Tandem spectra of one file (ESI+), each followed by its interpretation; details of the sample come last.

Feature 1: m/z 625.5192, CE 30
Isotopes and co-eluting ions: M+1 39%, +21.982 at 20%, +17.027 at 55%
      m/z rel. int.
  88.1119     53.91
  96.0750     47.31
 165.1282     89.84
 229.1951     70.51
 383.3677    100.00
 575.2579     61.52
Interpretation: No confident match or formula. It comes off at 18.2 min.

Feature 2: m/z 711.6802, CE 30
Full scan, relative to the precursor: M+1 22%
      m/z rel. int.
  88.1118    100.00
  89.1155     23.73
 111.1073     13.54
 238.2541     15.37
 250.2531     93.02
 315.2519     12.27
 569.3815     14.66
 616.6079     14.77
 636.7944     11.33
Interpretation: No annotation. It comes off at 18.3 min.

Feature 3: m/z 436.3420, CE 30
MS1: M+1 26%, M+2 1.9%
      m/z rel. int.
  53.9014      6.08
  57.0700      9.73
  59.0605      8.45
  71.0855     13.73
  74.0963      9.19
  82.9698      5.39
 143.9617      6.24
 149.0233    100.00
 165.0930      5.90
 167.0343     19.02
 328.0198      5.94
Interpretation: Ion C26H46NO4+, likely [M+NH4]+ of C26H42O4; structure open. It comes off at 18.2 min.
Structure candidates for C26H42O4 [M+NH4]+, most likely first: Dinonyl phthalate, CCCCCCCCCOC(=O)c1ccccc1C(=O)OCCCCCCCCC (0.11); Octyl decyl phthalate, CCCCCCCCCCOC(=O)c1ccccc1C(=O)OCCCCCCCC (0.05); 1-O-heptyl 2-O-undecyl benzene-1,2-dicarboxylate, CCCCCCCCCCCOC(=O)c1ccccc1C(=O)OCCCCCCC (0.04); bis(2-ethylheptyl) benzene-1,2-dicarboxylate, CCCCCC(CC)COC(=O)c1ccccc1C(=O)OCC(CC)CCCCC (0.03); none of these (0.77)
Peaks: 167.0343 = C8H7O4+; 149.0233 = C8H5O3+; 71.0855 = C5H11+; 57.0700 = C4H9+

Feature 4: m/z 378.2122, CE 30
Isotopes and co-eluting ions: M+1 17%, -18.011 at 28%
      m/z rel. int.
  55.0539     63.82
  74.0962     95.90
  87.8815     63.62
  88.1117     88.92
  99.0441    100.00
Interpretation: Tentative composition C17H32NO8+. It comes off at 18.2 min.
Peaks: 99.0441 = C5H7O2+; 88.1117 = C5H14N+; 74.0962 = C4H12N+; 55.0539 = C4H7+

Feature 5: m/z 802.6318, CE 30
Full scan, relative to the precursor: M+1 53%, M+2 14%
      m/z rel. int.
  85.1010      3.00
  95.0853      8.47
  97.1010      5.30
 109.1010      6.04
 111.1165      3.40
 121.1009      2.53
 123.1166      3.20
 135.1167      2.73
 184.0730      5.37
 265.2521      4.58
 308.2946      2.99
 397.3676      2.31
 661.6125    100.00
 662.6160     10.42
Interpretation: Ion formula C45H89NO8P+; adduct and structure open. It comes off at 18.2 min.
Peaks: 661.6125 = C43H81O4+; 265.2521 = C18H33O+; 184.0730 = C5H15NO4P+; 109.1010 = C8H13+; 97.1010 = C7H13+; 95.0853 = C7H11+

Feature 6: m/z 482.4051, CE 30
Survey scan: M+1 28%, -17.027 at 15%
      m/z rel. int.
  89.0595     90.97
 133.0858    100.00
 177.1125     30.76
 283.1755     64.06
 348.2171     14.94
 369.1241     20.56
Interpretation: Ion C25H56NO7+, likely [M+NH4]+ of C25H52O7; structure open. It comes off at 18.2 min.
Structure candidates for C25H52O7 [M+NH4]+, most likely first: CCCCCCCCCCCCCOCCOCCOCCOCCOCCOCCO (0.28); CCCCCCCCCCCC(C)OCCOCCOCCOCCOCCOCCO (in silico) (0.06); none of these (0.66)
Peaks: 283.1755 = C12H27O7+

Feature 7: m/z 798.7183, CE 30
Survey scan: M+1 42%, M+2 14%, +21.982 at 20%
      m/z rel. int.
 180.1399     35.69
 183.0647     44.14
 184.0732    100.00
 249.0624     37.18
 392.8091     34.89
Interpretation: Unknown. It comes off at 18.2 min.

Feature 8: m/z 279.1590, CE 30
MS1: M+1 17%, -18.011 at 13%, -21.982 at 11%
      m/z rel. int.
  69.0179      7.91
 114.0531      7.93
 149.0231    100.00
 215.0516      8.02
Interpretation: Ion formula C16H23O4+; adduct and structure open. It comes off at 18.3 min.
Structure candidates for C16H22O4 [M+H]+, most likely first: Dibutyl phthalate, CCCCOC(=O)c1ccccc1C(=O)OCCCC (0.26); Octyl hydrogen phthalate, CCCCCCCCOC(=O)c1ccccc1C(=O)O (0.04); Diisobutyl phthalate, CC(C)COC(=O)c1ccccc1C(=O)OCC(C)C (0.04); none of these (0.66)
Peaks: 149.0231 = C8H5O3+

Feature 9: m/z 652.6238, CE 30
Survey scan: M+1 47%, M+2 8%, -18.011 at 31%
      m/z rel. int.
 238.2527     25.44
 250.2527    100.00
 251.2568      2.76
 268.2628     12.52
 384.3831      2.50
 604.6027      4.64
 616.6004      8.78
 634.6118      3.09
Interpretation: Ion C41H82NO4+, likely [M+H]+ of C41H81NO4; structure open. It comes off at 18.2 min.
Peaks: 616.6004 = C41H78NO2+ (loss of 2 H2O); 604.6027 = C40H78NO2+ (loss of CH4O2); 268.2628 = C17H34NO+; 250.2527 = C17H32N+; 238.2527 = C16H32N+

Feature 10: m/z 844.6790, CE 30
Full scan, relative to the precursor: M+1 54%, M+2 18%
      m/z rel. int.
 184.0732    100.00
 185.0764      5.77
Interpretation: PC 40:1, C48H94NO8P, [M+H]+; phosphatidylcholine by its class-specific fragments. It comes off at 18.2 min.
Peaks: 184.0732 = C5H15NO4P+

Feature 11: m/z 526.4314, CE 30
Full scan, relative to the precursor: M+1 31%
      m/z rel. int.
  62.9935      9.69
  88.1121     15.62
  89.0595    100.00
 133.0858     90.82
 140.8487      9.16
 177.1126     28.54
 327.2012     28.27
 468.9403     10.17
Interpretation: Ion C27H60NO8+, likely [M+NH4]+ of C27H56O8; structure open. Likely class: Organooxygen compounds. It comes off at 18.3 min.
Structure candidates for C27H56O8 [M+NH4]+, most likely first: CCCCCCCCCCCCCOCCOCCOCCOCCOCCOCCOCCO (0.19); CCCCCCCCCCCC(C)OCCOCCOCCOCCOCCOCCOCCO (in silico) (0.10); none of these (0.71)
Peaks: 327.2012 = C14H31O8+

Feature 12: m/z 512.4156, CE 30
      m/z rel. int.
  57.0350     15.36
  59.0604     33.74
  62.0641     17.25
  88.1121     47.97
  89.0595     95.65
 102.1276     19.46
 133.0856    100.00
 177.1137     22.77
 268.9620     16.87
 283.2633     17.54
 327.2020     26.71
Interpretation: Ion formula C26H58NO8+; adduct and structure open. Likely class: Organooxygen compounds. It comes off at 18.2 min.
Peaks: 177.1137 = C11H15NO+•; 133.0856 = C6H13O3+; 89.0595 = C4H9O2+

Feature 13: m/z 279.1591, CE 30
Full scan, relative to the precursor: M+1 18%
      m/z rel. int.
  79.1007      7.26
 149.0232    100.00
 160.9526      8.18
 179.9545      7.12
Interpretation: Ion formula C16H23O4+; adduct and structure open. It comes off at 18.2 min.
Structure candidates for C16H22O4 [M+H]+, most likely first: Dibutyl phthalate, CCCCOC(=O)c1ccccc1C(=O)OCCCC (0.26); Octyl hydrogen phthalate, CCCCCCCCOC(=O)c1ccccc1C(=O)O (0.05); Diisobutyl phthalate, CC(C)COC(=O)c1ccccc1C(=O)OCC(C)C (0.05); none of these (0.64)
Peaks: 149.0232 = C8H5O3+

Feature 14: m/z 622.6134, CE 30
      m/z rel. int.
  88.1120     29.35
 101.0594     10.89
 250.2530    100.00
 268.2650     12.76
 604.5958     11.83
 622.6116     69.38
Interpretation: Ion C40H80NO3+, likely [M+H]+ of C40H79NO3; structure open. It comes off at 18.2 min.
Peaks: 622.6116 = precursor; 250.2530 = C17H32N+; 101.0594 = C5H9O2+; 88.1120 = C5H14N+

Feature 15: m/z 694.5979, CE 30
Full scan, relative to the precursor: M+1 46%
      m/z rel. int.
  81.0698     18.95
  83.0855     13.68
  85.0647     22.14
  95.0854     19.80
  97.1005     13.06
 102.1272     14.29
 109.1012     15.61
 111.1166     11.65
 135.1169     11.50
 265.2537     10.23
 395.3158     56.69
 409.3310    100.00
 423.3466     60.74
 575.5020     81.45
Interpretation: Ion formula C42H80NO6+; adduct and structure open. Likely class: Glycerolipids. It comes off at 18.3 min.
Peaks: 575.5020 = C37H67O4+; 423.3466 = C26H47O4+; 409.3310 = C25H45O4+; 395.3158 = C24H43O4+; 135.1169 = C10H15+; 111.1166 = C8H15+; 109.1012 = C8H13+; 97.1005 = C7H13+; 95.0854 = C7H11+; 85.0647 = C5H9O+; 83.0855 = C6H11+; 81.0698 = C6H9+

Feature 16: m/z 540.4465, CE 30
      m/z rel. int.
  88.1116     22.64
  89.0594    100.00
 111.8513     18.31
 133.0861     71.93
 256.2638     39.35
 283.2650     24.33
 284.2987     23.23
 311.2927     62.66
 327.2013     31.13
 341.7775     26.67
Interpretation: Ion formula C28H62NO8+; adduct and structure open. It comes off at 18.3 min.
Peaks: 327.2013 = C14H31O8+; 256.2638 = C16H34NO+

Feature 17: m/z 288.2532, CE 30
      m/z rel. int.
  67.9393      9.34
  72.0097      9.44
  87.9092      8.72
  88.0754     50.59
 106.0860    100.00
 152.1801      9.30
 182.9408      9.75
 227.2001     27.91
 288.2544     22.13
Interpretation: [M+H]+ of C16H33NO3: Lauryl diethanolamide, CCCCCCCCCCCC(=O)N(CCO)CCO, or an isomer much like it. Likely class: Fatty Acyls. It comes off at 18.3 min.
Structure candidates for C16H33NO3 [M+H]+, most likely first: Lauryl diethanolamide, CCCCCCCCCCCC(=O)N(CCO)CCO (0.16); none of these (0.84)
Peaks: 288.2544 = precursor; 227.2001 = C14H27O2+ (loss of C2H7NO); 106.0860 = C4H12NO2+; 88.0754 = C4H10NO+

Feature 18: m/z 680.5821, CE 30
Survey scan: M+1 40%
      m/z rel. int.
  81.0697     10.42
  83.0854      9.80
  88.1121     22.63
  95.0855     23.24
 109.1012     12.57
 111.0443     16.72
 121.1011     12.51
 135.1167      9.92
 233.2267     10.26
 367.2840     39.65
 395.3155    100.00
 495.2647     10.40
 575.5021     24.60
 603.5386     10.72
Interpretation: Ion formula C41H78NO6+; adduct and structure open. It comes off at 18.2 min.
Peaks: 575.5021 = C37H67O4+; 395.3155 = C24H43O4+; 367.2840 = C22H39O4+; 233.2267 = C17H29+; 135.1167 = C10H15+; 121.1011 = C9H13+; 111.0443 = C6H7O2+; 109.1012 = C8H13+; 95.0855 = C7H11+; 83.0854 = C6H11+; 81.0697 = C6H9+

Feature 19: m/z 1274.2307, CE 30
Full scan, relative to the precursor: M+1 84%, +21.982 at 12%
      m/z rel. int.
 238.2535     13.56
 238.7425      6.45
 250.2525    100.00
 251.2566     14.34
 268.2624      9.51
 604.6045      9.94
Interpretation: Unassigned. It comes off at 18.3 min.

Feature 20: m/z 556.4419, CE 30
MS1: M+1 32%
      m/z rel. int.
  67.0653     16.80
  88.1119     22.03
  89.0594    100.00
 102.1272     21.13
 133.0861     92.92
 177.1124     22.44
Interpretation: Ion formula C28H62NO9+; adduct and structure open. Likely class: Organooxygen compounds. It comes off at 18.3 min.
Peaks: 177.1124 = C8H17O4+; 133.0861 = C6H13O3+; 89.0594 = C4H9O2+

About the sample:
Source: Caenorhabditis elegans
Instrument: Thermo Orbitrap ID-X Tribrid
This injection: genotype: wild type; time: day 1 adult; medium: NGM plates with OP50, 51 mM NaCl; method: positive mode lipidomics, C18; material: whole worms (day 1 adults); chromatography: Reversed phase; Thermo Accucore Vanquish C18+ UHPLC (100 x 2.1mm, 1.5um)
Dataset: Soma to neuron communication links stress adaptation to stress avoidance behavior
